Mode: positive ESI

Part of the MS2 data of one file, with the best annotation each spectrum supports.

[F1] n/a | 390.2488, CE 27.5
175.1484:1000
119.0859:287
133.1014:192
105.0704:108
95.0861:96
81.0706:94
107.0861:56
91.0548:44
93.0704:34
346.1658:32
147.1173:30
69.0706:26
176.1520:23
Likely formula C19H32O7 ([M+NH4]+, ion C19H36NO7+).
Peaks: m/z 81.0706 C6H9+; m/z 91.0548 C7H7+; m/z 95.0861 C7H11+; m/z 105.0704 C8H9+; m/z 107.0861 C8H11+; m/z 119.0859 C9H11+; m/z 133.1014 C10H13+; m/z 175.1484 C13H19+

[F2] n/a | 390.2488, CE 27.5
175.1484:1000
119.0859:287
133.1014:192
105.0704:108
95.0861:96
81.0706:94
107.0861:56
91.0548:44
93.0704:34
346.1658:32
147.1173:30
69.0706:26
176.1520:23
Likely formula C19H32O7 ([M+NH4]+, ion C19H36NO7+).
Peaks: m/z 81.0706 C6H9+; m/z 91.0548 C7H7+; m/z 95.0861 C7H11+; m/z 105.0704 C8H9+; m/z 107.0861 C8H11+; m/z 119.0859 C9H11+; m/z 133.1014 C10H13+; m/z 175.1484 C13H19+

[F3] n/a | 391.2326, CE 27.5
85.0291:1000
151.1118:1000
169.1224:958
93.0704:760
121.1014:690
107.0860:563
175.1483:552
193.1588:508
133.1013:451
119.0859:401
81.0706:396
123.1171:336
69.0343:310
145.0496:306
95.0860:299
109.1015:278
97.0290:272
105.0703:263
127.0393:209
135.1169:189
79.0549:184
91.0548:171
Likely formula C19H34O8 ([M+H]+, ion C19H35O8+).
Peaks: m/z 69.0343 C4H5O+; m/z 79.0549 C6H7+; m/z 81.0706 C6H9+; m/z 85.0291 C4H5O2+; m/z 91.0548 C7H7+; m/z 93.0704 C7H9+; m/z 95.0860 C7H11+; m/z 97.0290 C5H5O2+; m/z 105.0703 C8H9+; m/z 107.0860 C8H11+; m/z 109.1015 C8H13+; m/z 119.0859 C9H11+; m/z 121.1014 C9H13+; m/z 123.1171 C9H15+; m/z 127.0393 C6H7O3+; m/z 133.1013 C10H13+; m/z 135.1169 C10H15+; m/z 145.0496 C6H9O4+; m/z 151.1118 C10H15O+; m/z 169.1224 C10H17O2+; m/z 175.1483 C13H19+; m/z 193.1588 C13H21O+

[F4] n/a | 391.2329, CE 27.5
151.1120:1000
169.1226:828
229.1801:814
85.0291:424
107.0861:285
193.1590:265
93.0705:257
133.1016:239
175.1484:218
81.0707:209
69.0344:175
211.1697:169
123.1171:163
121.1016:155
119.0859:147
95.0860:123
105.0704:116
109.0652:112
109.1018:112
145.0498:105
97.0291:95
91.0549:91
Composition C19H35O8+; not identified further.
Peaks: m/z 69.0344 C4H5O+; m/z 81.0707 C6H9+; m/z 85.0291 C4H5O2+; m/z 91.0549 C7H7+; m/z 93.0705 C7H9+; m/z 95.0860 C7H11+; m/z 97.0291 C5H5O2+; m/z 105.0704 C8H9+; m/z 107.0861 C8H11+; m/z 109.0652 C7H9O+; m/z 109.1018 C8H13+; m/z 119.0859 C9H11+; m/z 121.1016 C9H13+; m/z 123.1171 C9H15+; m/z 133.1016 C10H13+; m/z 145.0498 C6H9O4+; m/z 151.1120 C10H15O+; m/z 169.1226 C10H17O2+; m/z 175.1484 C13H19+; m/z 193.1590 C13H21O+; m/z 211.1697 C13H23O2+; m/z 229.1801 C13H25O3+

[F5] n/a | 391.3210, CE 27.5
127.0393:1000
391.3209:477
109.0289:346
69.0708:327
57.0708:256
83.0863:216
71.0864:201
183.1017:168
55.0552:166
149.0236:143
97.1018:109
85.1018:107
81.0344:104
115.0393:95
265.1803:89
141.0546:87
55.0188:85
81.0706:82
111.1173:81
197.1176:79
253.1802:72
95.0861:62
Composition C25H43O3+; not identified further.
Peaks: m/z 55.0188 C3H3O+; m/z 55.0552 C4H7+; m/z 57.0708 C4H9+; m/z 69.0708 C5H9+; m/z 71.0864 C5H11+; m/z 81.0344 C5H5O+; m/z 81.0706 C6H9+; m/z 83.0863 C6H11+; m/z 85.1018 C6H13+; m/z 95.0861 C7H11+; m/z 97.1018 C7H13+; m/z 109.0289 C6H5O2+; m/z 111.1173 C8H15+; m/z 115.0393 C5H7O3+; m/z 127.0393 C6H7O3+; m/z 141.0546 C7H9O3+; m/z 183.1017 C10H15O3+; m/z 197.1176 C11H17O3+; m/z 253.1802 C15H25O3+; m/z 265.1803 C16H25O3+; m/z 391.3209 C25H43O3+ (precursor)

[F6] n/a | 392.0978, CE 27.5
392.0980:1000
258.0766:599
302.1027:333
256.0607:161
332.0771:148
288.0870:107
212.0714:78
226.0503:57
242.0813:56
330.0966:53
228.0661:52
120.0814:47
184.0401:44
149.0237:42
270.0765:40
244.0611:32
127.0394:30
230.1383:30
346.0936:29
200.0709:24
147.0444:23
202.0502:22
Ion formula probably C18H18NO9+.
Peaks: m/z 120.0814 C8H10N+; m/z 127.0394 C6H7O3+; m/z 149.0237 C8H5O3+; m/z 184.0401 C11H6NO2+; m/z 200.0709 C12H10NO2+; m/z 212.0714 C13H10NO2+; m/z 226.0503 C13H8NO3+; m/z 228.0661 C13H10NO3+; m/z 242.0813 C14H12NO3+; m/z 244.0611 C13H10NO4+; m/z 256.0607 C14H10NO4+; m/z 258.0766 C14H12NO4+; m/z 270.0765 C15H12NO4+; m/z 288.0870 C15H14NO5+; m/z 302.1027 C16H16NO5+; m/z 330.0966 C17H16NO6+; m/z 332.0771 C16H14NO7+; m/z 346.0936 C17H16NO7+; m/z 392.0980 C18H18NO9+ (precursor)

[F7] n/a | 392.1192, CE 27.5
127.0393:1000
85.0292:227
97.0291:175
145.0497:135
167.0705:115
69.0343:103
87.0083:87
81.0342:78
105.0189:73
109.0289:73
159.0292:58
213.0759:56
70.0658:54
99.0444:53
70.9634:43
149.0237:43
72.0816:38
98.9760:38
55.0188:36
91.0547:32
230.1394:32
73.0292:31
Ion formula probably C15H22NO11+.
Peaks: m/z 69.0343 C4H5O+; m/z 81.0342 C5H5O+; m/z 85.0292 C4H5O2+; m/z 87.0083 C3H3O3+; m/z 97.0291 C5H5O2+; m/z 99.0444 C5H7O2+; m/z 105.0189 C3H5O4+; m/z 109.0289 C6H5O2+; m/z 127.0393 C6H7O3+; m/z 145.0497 C6H9O4+; m/z 149.0237 C8H5O3+; m/z 159.0292 C6H7O5+; m/z 167.0705 C9H11O3+; m/z 213.0759 C10H13O5+

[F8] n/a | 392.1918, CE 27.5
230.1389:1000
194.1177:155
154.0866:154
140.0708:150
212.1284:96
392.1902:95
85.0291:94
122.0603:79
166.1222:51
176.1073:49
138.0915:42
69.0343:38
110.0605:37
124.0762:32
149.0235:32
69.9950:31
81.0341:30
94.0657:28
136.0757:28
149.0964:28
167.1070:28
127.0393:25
Likely formula C17H29NO9 ([M+H]+, ion C17H30NO9+).
Peaks: m/z 85.0291 C4H5O2+; m/z 122.0603 C7H8NO+; m/z 138.0915 C8H12NO+; m/z 140.0708 C7H10NO2+; m/z 154.0866 C8H12NO2+; m/z 166.1222 C10H16NO+; m/z 176.1073 C11H14NO+; m/z 194.1177 C11H16NO2+; m/z 212.1284 C11H18NO3+; m/z 230.1389 C11H20NO4+; m/z 392.1902 C17H30NO9+ (precursor)

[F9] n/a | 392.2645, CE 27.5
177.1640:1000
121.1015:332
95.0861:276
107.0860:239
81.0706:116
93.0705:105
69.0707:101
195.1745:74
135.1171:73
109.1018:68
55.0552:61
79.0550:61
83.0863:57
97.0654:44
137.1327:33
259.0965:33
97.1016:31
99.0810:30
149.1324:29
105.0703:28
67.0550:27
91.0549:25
Likely formula C19H34O7 ([M+NH4]+, ion C19H38NO7+).
Peaks: m/z 55.0552 C4H7+; m/z 69.0707 C5H9+; m/z 79.0550 C6H7+; m/z 81.0706 C6H9+; m/z 83.0863 C6H11+; m/z 93.0705 C7H9+; m/z 95.0861 C7H11+; m/z 97.0654 C6H9O+; m/z 107.0860 C8H11+; m/z 109.1018 C8H13+; m/z 121.1015 C9H13+; m/z 135.1171 C10H15+; m/z 177.1640 C13H21+; m/z 195.1745 C13H23O+

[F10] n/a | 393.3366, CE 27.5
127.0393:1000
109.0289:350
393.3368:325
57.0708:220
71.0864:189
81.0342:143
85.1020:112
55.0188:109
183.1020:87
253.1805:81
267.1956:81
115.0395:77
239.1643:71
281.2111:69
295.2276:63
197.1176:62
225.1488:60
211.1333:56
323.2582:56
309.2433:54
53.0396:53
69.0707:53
Composition C25H45O3+; not identified further.
Peaks: m/z 53.0396 C4H5+; m/z 55.0188 C3H3O+; m/z 57.0708 C4H9+; m/z 69.0707 C5H9+; m/z 71.0864 C5H11+; m/z 81.0342 C5H5O+; m/z 85.1020 C6H13+; m/z 109.0289 C6H5O2+; m/z 115.0395 C5H7O3+; m/z 127.0393 C6H7O3+; m/z 183.1020 C10H15O3+; m/z 197.1176 C11H17O3+; m/z 211.1333 C12H19O3+; m/z 225.1488 C13H21O3+; m/z 239.1643 C14H23O3+; m/z 253.1805 C15H25O3+; m/z 267.1956 C16H27O3+; m/z 281.2111 C17H29O3+; m/z 295.2276 C18H31O3+; m/z 309.2433 C19H33O3+; m/z 323.2582 C20H35O3+; m/z 393.3368 C25H45O3+ (precursor)

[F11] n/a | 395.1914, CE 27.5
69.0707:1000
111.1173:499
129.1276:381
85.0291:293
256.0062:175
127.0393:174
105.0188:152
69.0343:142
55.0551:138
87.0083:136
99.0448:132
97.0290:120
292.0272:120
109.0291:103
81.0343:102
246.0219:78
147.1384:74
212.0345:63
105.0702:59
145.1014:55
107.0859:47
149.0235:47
Likely formula C17H30O10 ([M+H]+, ion C17H31O10+).
Peaks: m/z 55.0551 C4H7+; m/z 69.0343 C4H5O+; m/z 69.0707 C5H9+; m/z 81.0343 C5H5O+; m/z 85.0291 C4H5O2+; m/z 87.0083 C3H3O3+; m/z 97.0290 C5H5O2+; m/z 99.0448 C5H7O2+; m/z 105.0188 C3H5O4+; m/z 105.0702 C8H9+; m/z 107.0859 C8H11+; m/z 109.0291 C6H5O2+; m/z 111.1173 C8H15+; m/z 127.0393 C6H7O3+; m/z 129.1276 C8H17O+; m/z 145.1014 C11H13+; m/z 147.1384 C8H19O2+; m/z 149.0235 C8H5O3+

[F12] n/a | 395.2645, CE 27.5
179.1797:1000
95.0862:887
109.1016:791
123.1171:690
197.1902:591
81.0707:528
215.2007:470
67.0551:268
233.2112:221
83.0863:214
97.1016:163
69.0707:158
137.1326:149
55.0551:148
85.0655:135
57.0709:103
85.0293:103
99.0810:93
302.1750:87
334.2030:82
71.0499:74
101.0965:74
Level 3: related to the [M+H]+ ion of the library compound, CC(O)CCC1C(COC2OC(CO)C(O)C(O)C2O)CC(O)CC1(C)C, with +H2 (+2.0157 Da). Ion C19H39O8+, neutral C19H38O8. The formula is firmer than the structure.
Peaks: m/z 81.0707 C6H9+; m/z 83.0863 C6H11+; m/z 85.0293 C4H5O2+; m/z 85.0655 C5H9O+; m/z 95.0862 C7H11+; m/z 97.1016 C7H13+; m/z 99.0810 C6H11O+; m/z 101.0965 C6H13O+; m/z 109.1016 C8H13+; m/z 123.1171 C9H15+; m/z 137.1326 C10H17+; m/z 179.1797 C13H23+; m/z 197.1902 C13H25O+; m/z 215.2007 C13H27O2+; m/z 233.2112 C13H29O3+

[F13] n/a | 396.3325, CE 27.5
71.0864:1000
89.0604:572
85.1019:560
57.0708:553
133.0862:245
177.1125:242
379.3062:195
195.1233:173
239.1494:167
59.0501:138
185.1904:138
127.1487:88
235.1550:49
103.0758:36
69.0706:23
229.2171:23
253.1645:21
Likely formula C20H42O6 ([M+NH4]+, ion C20H46NO6+). Class: Organooxygen compounds.
Peaks: m/z 57.0708 C4H9+; m/z 59.0501 C3H7O+; m/z 71.0864 C5H11+; m/z 85.1019 C6H13+; m/z 89.0604 C4H9O2+; m/z 127.1487 C9H19+; m/z 133.0862 C6H13O3+; m/z 177.1125 C8H17O4+; m/z 185.1904 C12H25O+; m/z 195.1233 C8H19O5+; m/z 239.1494 C10H23O6+; m/z 379.3062 C20H43O6+
Structure candidates for C20H42O6 [M+NH4]+, most likely first: 2-[2-[2-[2-(2-decoxyethoxy)ethoxy]ethoxy]ethoxy]ethanol, CCCCCCCCCCOCCOCCOCCOCCOCCO (11%); CCCCCCCCCOCCCOCCOCCOCCOCCO (in silico) (4%); CCCCCCC(C)CCOCCOCCOCCOCCOCCO (3%); other (82%)

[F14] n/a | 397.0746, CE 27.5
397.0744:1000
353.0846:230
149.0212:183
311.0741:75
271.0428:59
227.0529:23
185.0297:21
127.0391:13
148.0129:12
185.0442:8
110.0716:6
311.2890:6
Likely formula C15H18O11 ([M+Na]+, ion C15H18NaO11+).
Peaks: m/z 127.0391 C6H7O3+; m/z 149.0212 C6H6NaO3+; m/z 185.0297 C4H9O8+; m/z 227.0529 C8H12NaO6+; m/z 271.0428 C9H12NaO8+; m/z 311.0741 C12H16NaO8+; m/z 353.0846 C14H18NaO9+; m/z 397.0744 C15H18NaO11+ (precursor)
Structure candidates for C15H18O11 [M+Na]+, most likely first: Cc1occc(=O)c1OC1OC(COC(=O)CC(=O)O)C(O)C(O)C1O (in silico) (20%); other (80%)

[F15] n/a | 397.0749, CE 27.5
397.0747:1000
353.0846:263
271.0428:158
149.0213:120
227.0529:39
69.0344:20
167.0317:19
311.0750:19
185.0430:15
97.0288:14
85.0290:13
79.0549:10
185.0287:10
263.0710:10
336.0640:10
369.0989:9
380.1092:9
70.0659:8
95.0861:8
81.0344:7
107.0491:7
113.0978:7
Likely formula C15H18O11 ([M+Na]+, ion C15H18NaO11+).
Peaks: m/z 69.0344 C4H5O+; m/z 85.0290 C4H5O2+; m/z 97.0288 C5H5O2+; m/z 149.0213 C6H6NaO3+; m/z 167.0317 C6H8NaO4+; m/z 185.0430 C6H10NaO5+; m/z 227.0529 C8H12NaO6+; m/z 271.0428 C9H12NaO8+; m/z 311.0750 C12H16NaO8+; m/z 353.0846 C14H18NaO9+; m/z 397.0747 C15H18NaO11+ (precursor)
Structure candidates for C15H18O11 [M+Na]+, most likely first: Cc1occc(=O)c1OC1OC(COC(=O)CC(=O)O)C(O)C(O)C1O (in silico) (20%); other (80%)

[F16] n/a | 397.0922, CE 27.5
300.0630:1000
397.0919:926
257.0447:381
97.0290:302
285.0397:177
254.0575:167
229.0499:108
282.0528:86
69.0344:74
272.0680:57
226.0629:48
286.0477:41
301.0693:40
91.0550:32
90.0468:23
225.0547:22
Ion formula probably C21H17O8+.
Peaks: m/z 69.0344 C4H5O+; m/z 97.0290 C5H5O2+; m/z 229.0499 C13H9O4+; m/z 254.0575 C15H10O4+•; m/z 257.0447 C14H9O5+; m/z 285.0397 C15H9O6+; m/z 300.0630 C16H12O6+•; m/z 397.0919 C21H17O8+ (precursor)

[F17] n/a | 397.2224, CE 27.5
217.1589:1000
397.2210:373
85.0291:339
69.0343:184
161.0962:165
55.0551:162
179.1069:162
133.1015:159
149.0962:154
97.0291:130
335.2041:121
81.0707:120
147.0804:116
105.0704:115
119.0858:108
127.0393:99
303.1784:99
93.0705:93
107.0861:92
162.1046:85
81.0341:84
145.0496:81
Composition C21H33O7+; not identified further.
Peaks: m/z 55.0551 C4H7+; m/z 69.0343 C4H5O+; m/z 81.0341 C5H5O+; m/z 81.0707 C6H9+; m/z 85.0291 C4H5O2+; m/z 93.0705 C7H9+; m/z 97.0291 C5H5O2+; m/z 105.0704 C8H9+; m/z 107.0861 C8H11+; m/z 119.0858 C9H11+; m/z 127.0393 C6H7O3+; m/z 133.1015 C10H13+; m/z 145.0496 C6H9O4+; m/z 147.0804 C10H11O+; m/z 149.0962 C10H13O+; m/z 161.0962 C11H13O+; m/z 179.1069 C11H15O2+; m/z 217.1589 C15H21O+; m/z 397.2210 C21H33O7+ (precursor)

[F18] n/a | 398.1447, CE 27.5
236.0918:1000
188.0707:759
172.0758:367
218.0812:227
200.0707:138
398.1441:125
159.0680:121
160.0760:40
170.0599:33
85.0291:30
Likely formula C18H23NO9 ([M+H]+, ion C18H24NO9+).
Peaks: m/z 159.0680 C10H9NO+•; m/z 160.0760 C10H10NO+; m/z 172.0758 C11H10NO+; m/z 188.0707 C11H10NO2+; m/z 200.0707 C12H10NO2+; m/z 218.0812 C12H12NO3+; m/z 236.0918 C12H14NO4+; m/z 398.1441 C18H24NO9+ (precursor)

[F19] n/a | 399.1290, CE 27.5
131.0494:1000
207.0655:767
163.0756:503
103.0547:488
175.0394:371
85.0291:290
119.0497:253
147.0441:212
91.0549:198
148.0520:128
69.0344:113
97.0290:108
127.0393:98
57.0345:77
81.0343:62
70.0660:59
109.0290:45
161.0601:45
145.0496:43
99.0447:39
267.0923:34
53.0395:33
Best formula C18H22O10 as [M+H]+; not identified further.
Peaks: m/z 57.0345 C3H5O+; m/z 69.0344 C4H5O+; m/z 81.0343 C5H5O+; m/z 85.0291 C4H5O2+; m/z 91.0549 C7H7+; m/z 97.0290 C5H5O2+; m/z 103.0547 C8H7+; m/z 109.0290 C6H5O2+; m/z 119.0497 C8H7O+; m/z 127.0393 C6H7O3+; m/z 131.0494 C9H7O+; m/z 145.0496 C6H9O4+; m/z 147.0441 C9H7O2+; m/z 148.0520 C9H8O2+•; m/z 161.0601 C10H9O2+; m/z 163.0756 C10H11O2+; m/z 175.0394 C10H7O3+; m/z 207.0655 C11H11O4+

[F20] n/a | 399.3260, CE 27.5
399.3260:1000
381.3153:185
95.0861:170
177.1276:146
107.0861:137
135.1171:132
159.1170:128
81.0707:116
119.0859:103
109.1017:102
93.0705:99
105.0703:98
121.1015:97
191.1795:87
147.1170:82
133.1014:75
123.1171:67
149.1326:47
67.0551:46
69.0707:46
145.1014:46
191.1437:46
Composition C27H43O2+; not identified further.
Peaks: m/z 67.0551 C5H7+; m/z 69.0707 C5H9+; m/z 81.0707 C6H9+; m/z 93.0705 C7H9+; m/z 95.0861 C7H11+; m/z 105.0703 C8H9+; m/z 107.0861 C8H11+; m/z 109.1017 C8H13+; m/z 119.0859 C9H11+; m/z 121.1015 C9H13+; m/z 123.1171 C9H15+; m/z 133.1014 C10H13+; m/z 135.1171 C10H15+; m/z 145.1014 C11H13+; m/z 147.1170 C11H15+; m/z 149.1326 C11H17+; m/z 159.1170 C12H15+; m/z 177.1276 C12H17O+; m/z 191.1437 C13H19O+; m/z 191.1795 C14H23+; m/z 381.3153 C27H41O+; m/z 399.3260 C27H43O2+ (precursor)
